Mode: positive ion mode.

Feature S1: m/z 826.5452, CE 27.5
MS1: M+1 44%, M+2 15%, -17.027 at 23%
**short (below 10%)** 239.237 [C16H31O+]; 237.222 [C16H29O+]; 123.117 [C9H15+]; 121.102 [C9H13+]; 109.102 [C8H13+]; 97.102 [C7H13+]; 95.086 [C7H11+]; 85.102 [C6H13+]; 83.086 [C6H11+]; 71.086 [C5H11+]; 69.071 [C5H9+]; 61.054
**medium (10-40%)** 81.071 [C6H9+]
**tall (above 40% of base peak)** 549.489 [C35H65O4+]
Interpretation: PI 32:1, C41H77O13P, [M+NH4]+; phosphatidylinositol by its class-specific fragments. tR 476 s.

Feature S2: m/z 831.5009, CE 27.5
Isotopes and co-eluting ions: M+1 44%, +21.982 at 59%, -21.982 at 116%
**short (below 10%)** 571.470; 324.046; 265.009; 237.221; 203.053; 97.102; 97.006; 95.086; 85.102; 83.086; 81.071; 69.071
**medium (10-40%)** 549.490 [C35H65O4+]
**tall (above 40% of base peak)** 283.020 [C6H13NaO9P+]
Interpretation: Ion C41H77NaO13P+, likely [M+Na]+ of C41H77O13P; structure open. Estimated probability 0.96. tR 480 s.

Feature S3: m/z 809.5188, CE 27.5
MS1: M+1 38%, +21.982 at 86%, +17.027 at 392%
**medium (10-40%)** 237.222 [C16H29O+]; 135.117 [C10H15+]; 123.117 [C9H15+]; 121.102 [C9H13+]; 109.102 [C8H13+]; 97.102 [C7H13+]; 97.008; 95.086 [C7H11+]; 83.086 [C6H11+]; 81.071 [C6H9+]; 71.086 [C5H11+]; 69.071 [C5H9+]; 57.071 [C4H9+]
**tall (above 40% of base peak)** 549.489 [C35H65O4+]
Interpretation: Ion C41H78O13P+, likely [M+H]+ of C41H77O13P; structure open. Estimated probability 0.96. tR 479 s.

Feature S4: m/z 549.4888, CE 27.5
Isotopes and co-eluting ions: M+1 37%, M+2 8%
**medium (10-40%)** 237.221 [C16H29O+]; 123.117 [C9H15+]; 97.102 [C7H13+]; 67.055 [C5H7+]
**tall (above 40% of base peak)** 549.489 [C35H65O4+ (precursor)]; 121.102 [C9H13+]; 109.102 [C8H13+]; 95.086 [C7H11+]; 85.102 [C6H13+]; 83.086 [C6H11+]; 81.071 [C6H9+]; 71.086 [C5H11+]; 69.071 [C5H9+]; 57.071 [C4H9+]
Interpretation: Ion C35H65O4+, likely [M+H-H2O]+ of C35H66O5; structure open. Likely class: Glycerolipids. Estimated probability 0.97. tR 478 s.

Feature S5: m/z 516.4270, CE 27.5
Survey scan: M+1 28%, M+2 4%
**short (below 10%)** 226.952; 173.154 [C10H21O2+]; 158.964; 109.102 [C8H13+]; 90.977; 71.086 [C5H11+]
**medium (10-40%)** 155.143 [C10H19O+]; 145.123 [C8H17O2+]; 128.954; 97.006; 57.071 [C4H9+]
**tall (above 40% of base peak)** 355.285 [C21H39O4+ loss of C8H19NO2]; 327.254 [C19H35O4+ loss of C10H23NO2]; 127.112 [C8H15O+]
Interpretation: Ion C29H58NO6+, likely [M+NH4]+ of C29H54O6; structure open. Estimated probability 0.96. tR 487 s.

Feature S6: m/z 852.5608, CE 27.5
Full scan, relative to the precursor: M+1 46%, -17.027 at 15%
**short (below 10%)** 265.253 [C18H33O+]; 237.222 [C16H29O+]; 184.073; 135.117 [C10H15+]; 121.102 [C9H13+]; 109.102 [C8H13+]; 97.102 [C7H13+]; 97.008; 95.086 [C7H11+]; 83.086 [C6H11+]; 69.071 [C5H9+]; 67.055 [C5H7+]
**medium (10-40%)** 81.071 [C6H9+]
**tall (above 40% of base peak)** 575.505 [C37H67O4+]
Interpretation: Fragments are those of a phosphatidylinositol. Mass fits PI 34:2, C43H79O13P, as [M+NH4]+. tR 476 s.

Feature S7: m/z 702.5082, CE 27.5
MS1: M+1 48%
**short (below 10%)** 362.927; 158.964; 133.086; 125.000; 97.007; 90.977; 89.060; 86.097 [C5H12N+]; 65.930; 65.928
**medium (10-40%)** 226.952
**tall (above 40% of base peak)** 184.074 [C5H15NO4P+]
Interpretation: Level 3: PC 30:2 | C38H72NO8P | [M+H]+. tR 440 s.

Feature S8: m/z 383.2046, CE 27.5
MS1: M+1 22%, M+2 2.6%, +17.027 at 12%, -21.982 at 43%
**short (below 10%)** 298.740; 281.136 [C13H22NaO5+ loss of C5H10O2]; 267.120; 207.064 [C9H12NaO4+ loss of C9H20O3]; 164.921; 159.911; 120.078; 97.009; 97.006; 94.041 [C6H6O+•]; 90.901
**medium (10-40%)** 327.142 [C14H24NaO7+ loss of C4H8]
**tall (above 40% of base peak)** 383.204 [C18H32NaO7+ (precursor)]
Interpretation: [M+Na]+ of C18H32O7: Tributyl citrate, CCCCOC(=O)CC(O)(CC(=O)OCCCC)C(=O)OCCCC, or an isomer much like it. Likely class: Carboxylic acids and derivatives. Estimated probability 0.93. tR 493 s.
Possible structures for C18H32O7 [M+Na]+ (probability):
- Tributyl citrate, CCCCOC(=O)CC(O)(CC(=O)OCCCC)C(=O)OCCCC, p=0.41
- tris(2-methylpropyl) 2-hydroxypropane-1,2,3-tricarboxylate, CC(C)COC(=O)CC(O)(CC(=O)OCC(C)C)C(=O)OCC(C)C, p=0.07
- other, p=0.52

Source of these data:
Organism: Homo sapiens
Instrument: Thermo Q Exactive Orbitrap
Study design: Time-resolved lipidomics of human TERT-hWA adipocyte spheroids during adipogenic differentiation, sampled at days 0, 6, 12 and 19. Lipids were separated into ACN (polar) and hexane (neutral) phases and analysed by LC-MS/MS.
Extract: ACN phase
Strain: TERT-hWA
Method: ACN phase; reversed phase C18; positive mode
Material: Adipocyte spheroids
Time: day 19
Treatment: adipogenic differentiation cocktail
Title: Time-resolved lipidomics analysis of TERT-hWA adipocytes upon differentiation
